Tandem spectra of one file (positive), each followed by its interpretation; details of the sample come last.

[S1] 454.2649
81.0700 <4> C6H9+ / 83.0857 <4> C6H11+ / 89.0598 <18> C4H9O2+ / 90.0631 <4> / 93.0699 <4> C7H9+ / 117.0547 <14> C5H9O3+ / 121.1012 <6> C9H13+ / 133.0860 <8> C6H13O3+ / 139.1118 <16> C9H15O+ / 140.1151 <10> / 183.1020 <7> C10H15O3+ / 183.1380 <11> C11H19O2+ / 184.1413 <10> / 215.1280 <100> C11H19O4+
Annotation: Likely formula C20H36O10 ([M+NH4]+, ion C20H40NO10+). Confidence 0.91. tR 496 s.

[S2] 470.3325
81.0701 <18> C6H9+ / 89.0598 <88> C4H9O2+ / 93.0699 <12> C7H9+ / 121.1012 <29> C9H13+ / 133.0859 <55> C6H13O3+ / 139.1118 <100> C9H15O+ / 171.1380 <27> C10H19O2+ / 177.1122 <16> C8H17O4+ / 183.1380 <86> C11H19O2+ / 201.1485 <11> C11H21O3+ / 245.1749 <11> C13H25O4+ / 283.1753 <10> C12H27O7+ / 421.2797 <19> C21H41O8+ / 453.3061 <15> C22H45O9+
Annotation: Likely formula C22H44O9 ([M+NH4]+, ion C22H48NO9+). Likely class: Fatty Acyls. Confidence 1.00. tR 497 s.

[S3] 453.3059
81.0701 <21> C6H9+ / 89.0598 <92> C4H9O2+ / 93.0700 <19> C7H9+ / 95.0856 <12> C7H11+ / 97.0649 <12> C6H9O+ / 97.1013 <11> C7H13+ / 111.1169 <11> C8H15+ / 121.1012 <38> C9H13+ / 133.0860 <45> C6H13O3+ / 139.1118 <100> C9H15O+ / 171.1381 <16> C10H19O2+ / 177.1123 <10> C8H17O4+ / 183.1381 <81> C11H19O2+ / 201.1486 <9> C11H21O3+
Annotation: Likely formula C22H44O9 ([M+H]+, ion C22H45O9+). Confidence 0.97. tR 497 s.

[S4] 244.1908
81.0700 <7> C6H9+ / 83.0857 <8> C6H11+ / 93.0699 <7> C7H9+ / 107.0856 <6> C8H11+ / 121.1012 <4> C9H13+ / 149.1326 <28> C11H17+ / 159.1170 <5> C12H15+ / 166.1591 <20> C11H20N+ / 167.1431 <14> C11H19O+ / 184.1696 <5> C11H22NO+ / 194.1541 <4> C12H20NO+ / 209.1538 <4> C13H21O2+ / 212.1646 <100> C12H22NO2+
Annotation: Likely formula C13H25NO3 ([M+H]+, ion C13H26NO3+). Likely class: Fatty Acyls. Confidence 1.00. tR 498 s.

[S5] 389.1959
93.0701 <15> C7H9+ / 95.0856 <13> C7H11+ / 107.0856 <18> C8H11+ / 119.0858 <17> C9H11+ / 157.1012 <14> C12H13+ / 171.1170 <14> C13H15+ / 269.1544 <14> C18H21O2+ / 311.1640 <17> C20H23O3+ / 325.1803 <17> C21H25O3+ / 343.1907 <19> C21H27O4+ / 353.1748 <14> C22H25O4+ / 371.1852 <27> C22H27O5+ / 371.2235 <13> / 389.1949 <100> C22H29O6+ (precursor)
Annotation: The ion is C22H29O6+. Confidence 1.00. tR 499 s.

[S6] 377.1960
81.0701 <22> C6H9+ / 95.0856 <24> C7H11+ / 107.0856 <22> C8H11+ / 119.0856 <25> C9H11+ / 133.1014 <26> C10H13+ / 157.1013 <24> C12H13+ / 299.1647 <34> C19H23O3+ / 313.1801 <28> C20H25O3+ / 317.1753 <25> C19H25O4+ / 331.1912 <23> C20H27O4+ / 341.1751 <26> C21H25O4+ / 345.1702 <23> C20H25O5+ / 359.1851 <48> C21H27O5+ / 377.1953 <100> C21H29O6+ (precursor)
Annotation: Likely formula C21H28O6 ([M+H]+, ion C21H29O6+). Likely class: Prenol lipids. Confidence 0.89. tR 500 s.

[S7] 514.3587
81.0700 <16> C6H9+ / 89.0598 <89> C4H9O2+ / 93.0699 <13> C7H9+ / 97.0648 <9> C6H9O+ / 111.1168 <10> C8H15+ / 121.1012 <30> C9H13+ / 133.0860 <60> C6H13O3+ / 139.1118 <100> C9H15O+ / 171.1380 <30> C10H19O2+ / 177.1122 <18> C8H17O4+ / 183.1380 <74> C11H19O2+ / 201.1485 <9> C11H21O3+ / 465.3060 <11> C23H45O9+ / 497.3323 <11> C24H49O10+
Annotation: Likely formula C24H48O10 ([M+NH4]+, ion C24H52NO10+). Likely class: Fatty Acyls. Confidence 1.00. tR 501 s.
Structure candidates for C24H48O10 [M+NH4]+, most likely first: COC(=O)CCCCCCCCOCCOCCOCCOCCOCCOCCOCCO (in silico) 0.10; not listed 0.90

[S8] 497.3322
79.0545 <8> C6H7+ / 81.0701 <23> C6H9+ / 89.0598 <94> C4H9O2+ / 93.0700 <20> C7H9+ / 95.0856 <13> C7H11+ / 97.0649 <12> C6H9O+ / 97.1013 <9> C7H13+ / 111.1170 <10> C8H15+ / 121.1012 <36> C9H13+ / 133.0860 <50> C6H13O3+ / 139.1118 <100> C9H15O+ / 171.1381 <19> C10H19O2+ / 177.1123 <10> C8H17O4+ / 183.1381 <66> C11H19O2+
Annotation: The ion is C24H49O10+. Likely class: Fatty Acyls. Confidence 0.99. tR 501 s.

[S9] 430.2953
81.0337 <12> C5H5O+ / 81.0701 <10> C6H9+ / 93.0700 <15> C7H9+ / 95.0492 <19> C6H7O+ / 95.0856 <9> C7H11+ / 96.0808 <96> C6H10N+ / 107.0856 <13> C8H11+ / 109.0648 <18> C7H9O+ / 109.1013 <10> C8H13+ / 112.0758 <89> C6H10NO+ / 121.0649 <12> C8H9O+ / 121.1012 <10> C9H13+ / 124.0758 <9> C7H10NO+ / 430.2954 <100> C26H40NO4+ (precursor)
Annotation: The ion is C26H40NO4+. Confidence 1.00. tR 502 s.

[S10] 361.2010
107.0856 <23> C8H11+ / 119.0857 <24> C9H11+ / 151.1120 <24> C10H15O+ / 226.2169 <35> / 255.1385 <24> C17H19O2+ / 269.1538 <26> C18H21O2+ / 283.1335 <23> C18H19O3+ / 283.1695 <25> C19H23O2+ / 287.1646 <45> C18H23O3+ / 301.1802 <24> C19H25O3+ / 329.1753 <35> C20H25O4+ / 343.1539 <28> / 343.1907 <40> C21H27O4+ / 361.2009 <100> C21H29O5+ (precursor)
Annotation: The ion is C21H29O5+. Confidence 1.00. tR 502 s.

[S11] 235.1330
119.0857 <14> C9H11+ / 133.1014 <21> C10H13+ / 147.0806 <20> C10H11O+ / 147.1170 <13> C11H15+ / 157.1013 <11> C12H13+ / 161.0601 <12> C10H9O2+ / 161.0962 <46> C11H13O+ / 175.0754 <14> C11H11O2+ / 175.1119 <32> C12H15O+ / 189.1275 <14> C13H17O+ / 193.1226 <11> C12H17O2+ / 203.1069 <35> C13H15O2+ / 217.1225 <17> C14H17O2+ / 235.1329 <100> C14H19O3+ (precursor)
Annotation: The ion is C14H19O3+. Confidence 1.00. tR 503 s.

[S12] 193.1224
91.0543 <15> C7H7+ / 93.0700 <10> C7H9+ / 105.0700 <33> C8H9+ / 107.0855 <10> C8H11+ / 119.0856 <31> C9H11+ / 131.0857 <11> C10H11+ / 133.0649 <10> C9H9O+ / 133.1013 <28> C10H13+ / 147.1169 <100> C11H15+ / 149.0963 <14> C10H13O+ / 161.0598 <12> / 165.1276 <21> C11H17O+ / 175.1119 <25> C12H15O+ / 193.1224 <71> C12H17O2+ (precursor)
Annotation: The ion is C12H17O2+. Confidence 1.00. tR 503 s.

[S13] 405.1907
81.0701 <23> C6H9+ / 95.0856 <23> C7H11+ / 107.0857 <26> C8H11+ / 109.0648 <30> C7H9O+ / 119.0855 <19> C9H11+ / 121.1014 <19> C9H13+ / 133.1012 <22> C10H13+ / 157.1014 <19> C12H13+ / 161.0961 <19> C11H13O+ / 171.1168 <19> C13H15+ / 369.2070 <19> / 387.1740 <22> / 387.2159 <21> / 405.1891 <100> C22H29O7+ (precursor)
Annotation: The ion is C22H29O7+. Confidence 0.98. tR 504 s.

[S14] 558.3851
81.0701 <18> C6H9+ / 89.0598 <96> C4H9O2+ / 93.0700 <12> C7H9+ / 97.0649 <10> C6H9O+ / 97.1012 <8> C7H13+ / 111.1169 <9> C8H15+ / 117.0911 <28> C6H13O2+ / 121.1012 <31> C9H13+ / 133.0860 <66> C6H13O3+ / 139.1118 <100> C9H15O+ / 171.1381 <30> C10H19O2+ / 177.1123 <21> C8H17O4+ / 183.1381 <58> C11H19O2+ / 541.3572 <9> C26H53O11+
Annotation: Likely formula C26H52O11 ([M+NH4]+, ion C26H56NO11+). Confidence 0.94. tR 504 s.

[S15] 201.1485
81.0700 <41> C6H9+ / 83.0856 <21> C6H11+ / 91.0542 <4> C7H7+ / 93.0699 <15> C7H9+ / 105.0699 <5> C8H9+ / 107.0855 <5> C8H11+ / 109.1012 <7> C8H13+ / 111.0804 <7> C7H11O+ / 123.1168 <100> C9H15+ / 133.1012 <37> C10H13+ / 141.1273 <5> C9H17O+ / 151.1118 <10> C10H15O+ / 169.1223 <7> C10H17O2+ / 187.1329 <41> C10H19O3+
Annotation: The ion is C11H21O3+. Confidence 1.00. tR 505 s.

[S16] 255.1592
95.0856 <7> C7H11+ / 107.0856 <5> C8H11+ / 109.1013 <17> C8H13+ / 125.0962 <5> C8H13O+ / 135.0805 <5> C9H11O+ / 137.0961 <7> C9H13O+ / 139.0754 <12> C8H11O2+ / 149.1326 <12> C11H17+ / 151.1483 <11> C11H19+ / 167.1432 <9> C11H19O+ / 191.1431 <4> C13H19O+ / 195.1381 <100> C12H19O2+ / 255.1585 <10> C14H23O4+ (precursor)
Annotation: The ion is C14H23O4+. Confidence 0.99. tR 505 s.

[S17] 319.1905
107.0855 <25> C8H11+ / 145.1012 <27> C11H13+ / 157.1013 <28> C12H13+ / 159.1170 <27> C12H15+ / 171.1169 <34> C13H15+ / 185.1324 <26> C14H17+ / 199.1119 <28> C14H15O+ / 259.1334 <33> C16H19O3+ / 259.1695 <35> C17H23O2+ / 273.1848 <33> C18H25O2+ / 283.1695 <31> C19H23O2+ / 301.1437 <31> / 301.1800 <60> C19H25O3+ / 319.1906 <100> C19H27O4+ (precursor)
Annotation: The ion is C19H27O4+. Confidence 1.00. tR 506 s.

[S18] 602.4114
81.0701 <17> C6H9+ / 87.0442 <9> C4H7O2+ / 89.0598 <96> C4H9O2+ / 93.0700 <12> C7H9+ / 97.0649 <9> C6H9O+ / 117.0910 <10> C6H13O2+ / 121.1012 <30> C9H13+ / 133.0860 <68> C6H13O3+ / 136.1122 <14> / 139.1118 <100> C9H15O+ / 171.1381 <32> C10H19O2+ / 177.1123 <21> C8H17O4+ / 183.1381 <53> C11H19O2+ / 210.1490 <13> C12H20NO2+
Annotation: Likely formula C28H56O12 ([M+NH4]+, ion C28H60NO12+). Likely class: Fatty Acyls. Confidence 0.99. tR 507 s.

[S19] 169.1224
81.0701 <100> C6H9+ / 83.0857 <25> C6H11+ / 91.0543 <11> C7H7+ / 93.0700 <24> C7H9+ / 95.0856 <16> C7H11+ / 105.0700 <16> C8H9+ / 107.0856 <10> C8H11+ / 109.0649 <17> C7H9O+ / 109.1013 <20> C8H13+ / 111.0805 <12> C7H11O+ / 123.1169 <71> C9H15+ / 133.1013 <29> C10H13+ / 151.1119 <17> C10H15O+ / 169.1224 <21> C10H17O2+ (precursor)
Annotation: The ion is C10H17O2+. Confidence 1.00. tR 507 s.

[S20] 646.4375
81.0701 <16> C6H9+ / 87.0442 <10> C4H7O2+ / 89.0598 <100> C4H9O2+ / 93.0700 <13> C7H9+ / 97.0649 <10> C6H9O+ / 97.1013 <8> C7H13+ / 111.1169 <10> C8H15+ / 117.0911 <9> C6H13O2+ / 121.1013 <29> C9H13+ / 133.0860 <64> C6H13O3+ / 139.1118 <96> C9H15O+ / 171.1380 <30> C10H19O2+ / 177.1123 <21> C8H17O4+ / 183.1381 <42> C11H19O2+
Annotation: Likely formula C30H60O13 ([M+NH4]+, ion C30H64NO13+). Likely class: Fatty Acyls. Confidence 1.00. tR 509 s.

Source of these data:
Source given for the study: environmental samples
Mass spectrometer: Q Exactive
This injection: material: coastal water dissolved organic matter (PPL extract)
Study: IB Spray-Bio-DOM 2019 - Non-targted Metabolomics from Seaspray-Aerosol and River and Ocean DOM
